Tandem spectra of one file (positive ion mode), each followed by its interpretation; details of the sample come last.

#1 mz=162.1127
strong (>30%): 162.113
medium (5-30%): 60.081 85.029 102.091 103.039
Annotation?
Ion formula C7H16NO3+; adduct and structure open. Estimated probability 1.00. RT 0.3 min.
Assigned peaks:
162.113 C7H16NO3+ precursor
103.039 C4H7O3+ loss of C3H9N
102.091 C5H12NO+ loss of C2H4O2
85.029 C4H5O2+ loss of C3H11NO
60.081 C3H10N+

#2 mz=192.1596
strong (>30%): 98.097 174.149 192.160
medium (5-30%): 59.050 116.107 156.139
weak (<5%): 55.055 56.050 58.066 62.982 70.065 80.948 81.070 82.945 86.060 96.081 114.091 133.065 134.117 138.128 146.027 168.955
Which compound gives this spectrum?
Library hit: Triisopropanolamine; C9H21NO3; [M+H]+; CC(O)CN(CC(C)O)CC(C)O. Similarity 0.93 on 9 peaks. RT 0.3 min.
Assigned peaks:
192.160 C9H22NO3+ precursor
174.149 C9H20NO2+ loss of H2O
156.139 C9H18NO+ loss of 2 H2O
138.128 C9H16N+ loss of 3 H2O
116.107 C6H14NO+ loss of C3H8O2
114.091 C6H12NO+ loss of C3H10O2
98.097 C6H12N+ loss of C3H10O3
96.081 C6H10N+ loss of C3H12O3
81.070 C6H9+
59.050 C3H7O+

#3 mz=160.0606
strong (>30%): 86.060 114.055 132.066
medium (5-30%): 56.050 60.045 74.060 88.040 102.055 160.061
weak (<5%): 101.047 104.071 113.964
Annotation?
Ion formula C6H10NO4+; adduct and structure open. Possibly formed in the source. Estimated probability 1.00. RT 0.3 min.
Assigned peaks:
160.061 C6H10NO4+ precursor
132.066 C5H10NO3+ loss of CO
114.055 C5H8NO2+ loss of CH2O2
102.055 C4H8NO2+ loss of C2H2O2
88.040 C3H6NO2+ loss of C3H4O2
86.060 C4H8NO+ loss of C2H2O3
74.060 C3H8NO+ loss of C3H2O3
60.045 C2H6NO+
56.050 C3H6N+

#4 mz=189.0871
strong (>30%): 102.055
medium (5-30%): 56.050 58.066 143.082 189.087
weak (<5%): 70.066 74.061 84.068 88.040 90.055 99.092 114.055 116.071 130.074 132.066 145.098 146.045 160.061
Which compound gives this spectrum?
Ion formula C7H13N2O4+; adduct and structure open. Class: Carboxylic acids and derivatives. Estimated probability 1.00. RT 0.4 min.
Assigned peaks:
189.087 C7H13N2O4+ precursor
143.082 C6H11N2O2+ loss of CH2O2
114.055 C5H8NO2+ loss of C2H5NO2
102.055 C4H8NO2+ loss of C3H5NO2
58.066 C3H8N+
56.050 C3H6N+

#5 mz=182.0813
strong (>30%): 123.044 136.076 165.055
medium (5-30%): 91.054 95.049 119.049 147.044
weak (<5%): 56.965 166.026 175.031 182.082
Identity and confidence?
[M+H]+ of Tyrosine (C9H11NO3); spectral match. NC(Cc1ccc(O)cc1)C(=O)O. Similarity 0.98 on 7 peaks. RT 0.4 min.
Assigned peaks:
182.082 C9H12NO3+ precursor
165.055 C9H9O3+ loss of NH3
147.044 C9H7O2+ loss of H2O + NH3
136.076 C8H10NO+ loss of CH2O2
123.044 C7H7O2+ loss of C2H5NO
119.049 C8H7O+ loss of CH5NO2
95.049 C6H7O+ loss of C3H5NO2
91.054 C7H7+ loss of C2H5NO3

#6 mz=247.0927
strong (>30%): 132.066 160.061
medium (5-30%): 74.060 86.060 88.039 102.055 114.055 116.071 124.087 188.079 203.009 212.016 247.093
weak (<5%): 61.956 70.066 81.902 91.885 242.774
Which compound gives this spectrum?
Ion formula C9H15N2O6+; adduct and structure open. Estimated probability 1.00. RT 0.4 min.
Possible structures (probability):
O=C(O)CN(CO)CCN(CC(=O)O)CC(=O)O as [M+H-H2O]+, p=0.17
C=[N+](CCN(CC(=O)O)CC(=O)O)CC(=O)O as [M]+, p=0.06
not listed, p=0.77
Assigned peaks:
247.093 C9H15N2O6+ precursor
160.061 C6H10NO4+ loss of C3H5NO2
132.066 C5H10NO3+
116.071 C5H10NO2+
114.055 C5H8NO2+
102.055 C4H8NO2+
88.039 C3H6NO2+
86.060 C4H8NO+
74.060 C3H8NO+

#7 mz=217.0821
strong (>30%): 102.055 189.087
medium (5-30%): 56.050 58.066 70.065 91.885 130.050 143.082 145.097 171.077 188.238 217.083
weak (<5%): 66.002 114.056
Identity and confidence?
Ion C8H13N2O5+, likely [M+H]+ of C8H12N2O5; structure open. Estimated probability 0.80. RT 0.4 min.
Possible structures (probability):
2-[4-(carboxymethyl)-3-oxopiperazin-1-yl]acetic acid, O=C(O)CN1CCN(CC(=O)O)C(=O)C1 as [M+H]+, p=0.29
Ethylenediaminetriacetic acid, O=C(O)CNCCN(CC(=O)O)CC(=O)O as [M+H-H2O]+, p=0.18
not listed, p=0.53
Assigned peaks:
217.083 C8H13N2O5+ precursor
189.087 C7H13N2O4+ loss of CO
171.077 C7H11N2O3+ loss of CH2O2
145.097 C6H13N2O2+ loss of C2O3
143.082 C6H11N2O2+ loss of C2H2O3
130.050 C5H8NO3+ loss of C3H5NO2
114.056 C5H8NO2+
102.055 C4H8NO2+
70.065 C4H8N+
58.066 C3H8N+
56.050 C3H6N+

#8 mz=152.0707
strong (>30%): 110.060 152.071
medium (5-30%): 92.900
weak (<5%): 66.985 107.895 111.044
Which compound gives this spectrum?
Ion C8H10NO2+, likely [M+H]+ of C8H9NO2; structure open. Estimated probability 0.97. RT 0.5 min.
Possible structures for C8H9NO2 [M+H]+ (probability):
Acetaminophen, CC(=O)Nc1ccc(O)cc1, p=0.44
3-Acetamidophenol, CC(=O)Nc1cccc(O)c1, p=0.29
not listed, p=0.27
Assigned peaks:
152.071 C8H10NO2+ precursor
110.060 C6H8NO+ loss of C2H2O

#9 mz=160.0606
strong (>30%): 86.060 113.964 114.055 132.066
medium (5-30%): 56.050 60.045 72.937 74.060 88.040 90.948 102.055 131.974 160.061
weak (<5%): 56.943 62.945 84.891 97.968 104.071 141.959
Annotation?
Ion formula C6H10NO4+; adduct and structure open. Possibly formed in the source. Estimated probability 0.98. RT 0.6 min.
Assigned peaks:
160.061 C6H10NO4+ precursor
132.066 C5H10NO3+ loss of CO
114.055 C5H8NO2+ loss of CH2O2
102.055 C4H8NO2+ loss of C2H2O2
88.040 C3H6NO2+ loss of C3H4O2
86.060 C4H8NO+ loss of C2H2O3
74.060 C3H8NO+ loss of C3H2O3
60.045 C2H6NO+
56.050 C3H6N+

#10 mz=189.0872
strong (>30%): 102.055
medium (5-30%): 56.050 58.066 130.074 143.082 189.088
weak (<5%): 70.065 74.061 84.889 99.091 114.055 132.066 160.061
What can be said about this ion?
Ion formula C7H13N2O4+; adduct and structure open. Class: Carboxylic acids and derivatives. Possibly formed in the source. Estimated probability 1.00. RT 0.6 min.
Assigned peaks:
189.088 C7H13N2O4+ precursor
143.082 C6H11N2O2+ loss of CH2O2
102.055 C4H8NO2+ loss of C3H5NO2
70.065 C4H8N+
58.066 C3H8N+
56.050 C3H6N+

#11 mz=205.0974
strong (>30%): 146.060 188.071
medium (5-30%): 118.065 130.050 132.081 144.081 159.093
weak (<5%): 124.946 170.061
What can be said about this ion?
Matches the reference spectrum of Tryptophan. Formula C11H12N2O2, ion [M+H]+, structure O=C(O)C(N)Cc1c[nH]c2ccccc12. Alternative with the same formula: O=C(O)CNCc1c[nH]c2ccccc12. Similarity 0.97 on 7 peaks. RT 0.7 min.
Assigned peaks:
188.071 C11H10NO2+ loss of NH3
170.061 C11H8NO+ loss of H2O + NH3
159.093 C10H11N2+ loss of CH2O2
146.060 C9H8NO+ loss of C2H5NO
144.081 C10H10N+ loss of CH3NO2
132.081 C9H10N+ loss of C2H3NO2
118.065 C8H8N+ loss of C3H5NO2

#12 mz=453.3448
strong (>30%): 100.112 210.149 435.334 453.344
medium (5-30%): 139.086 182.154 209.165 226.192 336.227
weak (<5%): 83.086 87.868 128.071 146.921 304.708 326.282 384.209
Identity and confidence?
Ion formula C24H45N4O4+; adduct and structure open. Estimated probability 1.00. RT 2.0 min.
Assigned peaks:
453.344 C24H45N4O4+ precursor
435.334 C24H43N4O3+ loss of H2O
336.227 C18H30N3O3+
226.192 C12H24N3O+
210.149 C12H20NO2+
209.165 C12H21N2O+
182.154 C11H20NO+
139.086 C7H11N2O+
128.071 C6H10NO2+
100.112 C6H14N+
83.086 C6H11+

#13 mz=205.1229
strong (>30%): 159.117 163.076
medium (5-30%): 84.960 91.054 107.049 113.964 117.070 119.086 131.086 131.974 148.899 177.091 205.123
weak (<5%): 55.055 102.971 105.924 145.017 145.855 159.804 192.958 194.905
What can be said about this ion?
Best structure, with high confidence: 2-Hydroxyibuprofen, CC(C(=O)O)c1ccc(CC(C)(C)O)cc1 (C13H18O3, [M+H-H2O]+). Estimated probability 0.91. RT 2.4 min.
Possible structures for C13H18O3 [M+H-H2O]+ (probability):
2-Hydroxyibuprofen, CC(C(=O)O)c1ccc(CC(C)(C)O)cc1, p=0.91
1-Hydroxyibuprofen, CC(C(=O)O)c1ccc(C(O)C(C)C)cc1, p=0.03
not listed, p=0.06
Assigned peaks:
205.123 C13H17O2+ precursor
177.091 C11H13O2+ loss of C2H4
163.076 C10H11O2+ loss of C3H6
159.117 C12H15+ loss of CH2O2
131.086 C10H11+ loss of C3H6O2
119.086 C9H11+ loss of C4H6O2
117.070 C9H9+ loss of C4H8O2
107.049 C7H7O+ loss of C6H10O
91.054 C7H7+ benzyl/tropylium

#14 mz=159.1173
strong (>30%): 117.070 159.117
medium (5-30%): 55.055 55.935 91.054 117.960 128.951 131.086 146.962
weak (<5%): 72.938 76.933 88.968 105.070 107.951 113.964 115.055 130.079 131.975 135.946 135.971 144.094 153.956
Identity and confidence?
Ion formula C12H15+; adduct and structure open. Possibly formed in the source. Estimated probability 0.96. RT 2.4 min.
Assigned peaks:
159.117 C12H15+ precursor
131.086 C10H11+ loss of C2H4
117.070 C9H9+ loss of C3H6
91.054 C7H7+ loss of C5H8
55.055 C4H7+

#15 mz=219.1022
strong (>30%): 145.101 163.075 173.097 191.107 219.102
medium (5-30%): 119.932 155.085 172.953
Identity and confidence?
Ion formula C13H15O3+; adduct and structure open. Class: Phenylpropanoic acids. Estimated probability 1.00. RT 2.5 min.
Possible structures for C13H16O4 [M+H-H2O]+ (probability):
Ibuprofen carboxy acid, CC(Cc1ccc(C(C)C(=O)O)cc1)C(=O)O, p=0.30
not listed, p=0.70
Assigned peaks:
219.102 C13H15O3+ precursor
191.107 C12H15O2+ loss of CO
173.097 C12H13O+ loss of CH2O2
163.075 C10H11O2+ loss of C3H4O
155.085 C12H11+ loss of CH2O2 + H2O
145.101 C11H13+ loss of C2H2O3

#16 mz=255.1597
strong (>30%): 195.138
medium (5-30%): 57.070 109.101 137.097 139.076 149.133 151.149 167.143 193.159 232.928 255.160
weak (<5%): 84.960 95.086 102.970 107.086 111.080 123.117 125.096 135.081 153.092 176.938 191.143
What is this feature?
Ion C14H23O4+, likely [M+H]+ of C14H22O4; structure open. Estimated probability 0.91. RT 3.4 min.
Assigned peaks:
255.160 C14H23O4+ precursor
195.138 C12H19O2+ loss of C2H4O2
193.159 C13H21O+ loss of CH2O3
167.143 C11H19O+ loss of C3H4O3
151.149 C11H19+
149.133 C11H17+
139.076 C8H11O2+
137.097 C9H13O+
135.081 C9H11O+
109.101 C8H13+
95.086 C7H11+
57.070 C4H9+

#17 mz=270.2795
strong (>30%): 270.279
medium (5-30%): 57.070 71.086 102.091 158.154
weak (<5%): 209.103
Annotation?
Ion C17H36NO+, likely [M+H]+ of C17H35NO; structure open. Estimated probability 0.96. RT 6.3 min.
Possible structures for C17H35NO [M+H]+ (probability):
N,N-bis(2-ethylhexyl)formamide, CCCCC(CC)CN(C=O)CC(CC)CCCC, p=0.28
N,N-dioctylformamide, CCCCCCCCN(C=O)CCCCCCCC, p=0.06
N-octylnonanamide, CCCCCCCCNC(=O)CCCCCCCC, p=0.04
not listed, p=0.62
Assigned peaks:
270.279 C17H36NO+ precursor
158.154 C9H20NO+
102.091 C5H12NO+
71.086 C5H11+
57.070 C4H9+

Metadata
Source: Homo sapiens
Mass spectrometer: Q Exactive
Study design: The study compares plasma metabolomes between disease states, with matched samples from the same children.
Preparation in this study: Plasma processed with Phree phospholipid removal kit (Phenomenex); Vanquish-Q Exactive, HESI positive mode; reverse phase C18 column, water-acetonitrile gradient with 0.1% formic acid.
Method: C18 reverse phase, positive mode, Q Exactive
Extract: methanol-water 4:1
Clinical group: Kawasaki disease, acute illness
Material: blood plasma
Title: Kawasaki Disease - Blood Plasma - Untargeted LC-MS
